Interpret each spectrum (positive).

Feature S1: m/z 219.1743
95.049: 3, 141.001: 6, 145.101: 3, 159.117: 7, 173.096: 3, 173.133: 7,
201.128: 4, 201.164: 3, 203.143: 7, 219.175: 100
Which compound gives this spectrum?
Composition C15H23O+; not identified further. RT 987 s.

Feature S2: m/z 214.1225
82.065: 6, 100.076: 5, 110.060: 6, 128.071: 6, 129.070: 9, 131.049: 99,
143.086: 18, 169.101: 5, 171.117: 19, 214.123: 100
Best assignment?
Composition C14H16NO+; not identified further. RT 994 s.

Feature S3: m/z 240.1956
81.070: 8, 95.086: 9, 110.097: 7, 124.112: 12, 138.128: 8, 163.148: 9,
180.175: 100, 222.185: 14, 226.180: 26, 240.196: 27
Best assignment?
Composition C14H26NO2+; not identified further. RT 1016 s.

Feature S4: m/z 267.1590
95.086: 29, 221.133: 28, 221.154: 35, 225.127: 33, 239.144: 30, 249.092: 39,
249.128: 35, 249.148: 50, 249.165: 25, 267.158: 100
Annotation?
Composition C15H23O4+; not identified further. RT 1003 s.

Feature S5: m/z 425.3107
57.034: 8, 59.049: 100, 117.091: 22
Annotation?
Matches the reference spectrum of PPG (7). Formula C21H44O8, ion [M+H]+, structure CC(O)COC(C)COC(C)COC(C)COC(C)COC(C)COC(C)CO. RT 1011 s.

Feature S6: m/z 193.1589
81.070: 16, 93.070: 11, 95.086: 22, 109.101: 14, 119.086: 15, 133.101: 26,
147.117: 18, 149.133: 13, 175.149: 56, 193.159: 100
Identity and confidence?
Composition C13H21O+; not identified further. RT 1020 s.

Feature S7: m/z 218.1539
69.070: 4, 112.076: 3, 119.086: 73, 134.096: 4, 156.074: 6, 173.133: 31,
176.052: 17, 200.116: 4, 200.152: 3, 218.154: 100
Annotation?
Composition C14H20NO+; not identified further. RT 984 s.

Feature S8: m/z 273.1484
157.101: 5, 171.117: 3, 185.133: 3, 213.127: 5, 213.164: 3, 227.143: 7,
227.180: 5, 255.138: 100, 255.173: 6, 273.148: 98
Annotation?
Composition C17H21O3+; not identified further. RT 1010 s.

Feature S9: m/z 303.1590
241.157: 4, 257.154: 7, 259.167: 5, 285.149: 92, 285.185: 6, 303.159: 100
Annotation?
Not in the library, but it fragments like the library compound (C=C(C)C1(O)OC2CC3(C)OC(=CC3=O)C(C)=CC3OC(=O)C1(C)C32) offset by -43.9898 = -CO2. That gives C18H22O4 ([M+H]+). The link is tentative. RT 1004 s.

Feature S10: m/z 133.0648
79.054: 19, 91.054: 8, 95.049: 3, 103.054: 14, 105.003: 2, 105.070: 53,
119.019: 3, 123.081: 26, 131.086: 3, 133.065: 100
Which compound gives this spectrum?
Composition C9H9O+; not identified further. Likely class: Benzene and substituted derivatives. RT 1019 s.

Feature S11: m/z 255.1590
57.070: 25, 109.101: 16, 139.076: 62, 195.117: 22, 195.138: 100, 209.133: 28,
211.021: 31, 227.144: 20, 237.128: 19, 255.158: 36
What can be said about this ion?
Composition C14H23O4+; not identified further. RT 1019 s.

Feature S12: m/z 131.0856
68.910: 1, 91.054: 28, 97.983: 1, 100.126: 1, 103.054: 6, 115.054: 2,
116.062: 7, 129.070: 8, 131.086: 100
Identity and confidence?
Composition C10H11+; not identified further. Likely class: Benzene and substituted derivatives. RT 983 s.

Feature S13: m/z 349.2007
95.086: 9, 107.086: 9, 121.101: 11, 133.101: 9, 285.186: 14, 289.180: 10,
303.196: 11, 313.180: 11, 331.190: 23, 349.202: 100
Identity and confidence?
Composition C20H29O5+; not identified further. RT 999 s.

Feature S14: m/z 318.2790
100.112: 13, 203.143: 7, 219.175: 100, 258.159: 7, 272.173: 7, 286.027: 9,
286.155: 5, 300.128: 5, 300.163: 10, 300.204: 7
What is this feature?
Composition C21H36NO+; not identified further. RT 990 s.

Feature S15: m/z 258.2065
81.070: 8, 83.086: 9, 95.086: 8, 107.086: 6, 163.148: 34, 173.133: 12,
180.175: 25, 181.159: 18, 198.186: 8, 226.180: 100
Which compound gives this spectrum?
Likely formula C14H27NO3 ([M+H]+, ion C14H28NO3+). Likely class: Fatty Acyls. RT 1017 s.
Structure candidates for C14H27NO3 [M+H]+, most likely first: COC(=O)CCCCCCCCCCCC(N)=O (in silico) 0.09; 14-amino-14-oxotetradecanoic acid, NC(=O)CCCCCCCCCCCCC(=O)O (in silico) 0.03; not listed 0.88

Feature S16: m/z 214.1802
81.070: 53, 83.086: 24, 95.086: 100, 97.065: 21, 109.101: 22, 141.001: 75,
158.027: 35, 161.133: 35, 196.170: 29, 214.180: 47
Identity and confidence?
Composition C12H24NO2+; not identified further. RT 975 s.

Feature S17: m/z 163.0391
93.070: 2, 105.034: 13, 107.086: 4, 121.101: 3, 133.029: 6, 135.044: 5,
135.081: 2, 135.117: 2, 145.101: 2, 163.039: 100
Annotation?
Composition C9H7O3+; not identified further. RT 987 s.

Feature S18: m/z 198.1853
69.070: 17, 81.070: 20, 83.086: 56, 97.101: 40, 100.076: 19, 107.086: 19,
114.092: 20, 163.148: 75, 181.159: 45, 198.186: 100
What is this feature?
Composition C12H24NO+; not identified further. RT 1017 s.

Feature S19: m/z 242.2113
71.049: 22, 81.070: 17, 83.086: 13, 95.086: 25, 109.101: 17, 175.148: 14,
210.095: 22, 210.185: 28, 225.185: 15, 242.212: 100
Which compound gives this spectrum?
Composition C14H28NO2+; not identified further. RT 1021 s.

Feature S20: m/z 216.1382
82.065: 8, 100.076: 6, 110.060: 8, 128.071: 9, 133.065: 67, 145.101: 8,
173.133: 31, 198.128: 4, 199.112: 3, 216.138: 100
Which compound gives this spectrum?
Likely formula C14H17NO ([M+H]+, ion C14H18NO+). RT 1016 s.

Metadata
Instrument: Q Exactive HF
Study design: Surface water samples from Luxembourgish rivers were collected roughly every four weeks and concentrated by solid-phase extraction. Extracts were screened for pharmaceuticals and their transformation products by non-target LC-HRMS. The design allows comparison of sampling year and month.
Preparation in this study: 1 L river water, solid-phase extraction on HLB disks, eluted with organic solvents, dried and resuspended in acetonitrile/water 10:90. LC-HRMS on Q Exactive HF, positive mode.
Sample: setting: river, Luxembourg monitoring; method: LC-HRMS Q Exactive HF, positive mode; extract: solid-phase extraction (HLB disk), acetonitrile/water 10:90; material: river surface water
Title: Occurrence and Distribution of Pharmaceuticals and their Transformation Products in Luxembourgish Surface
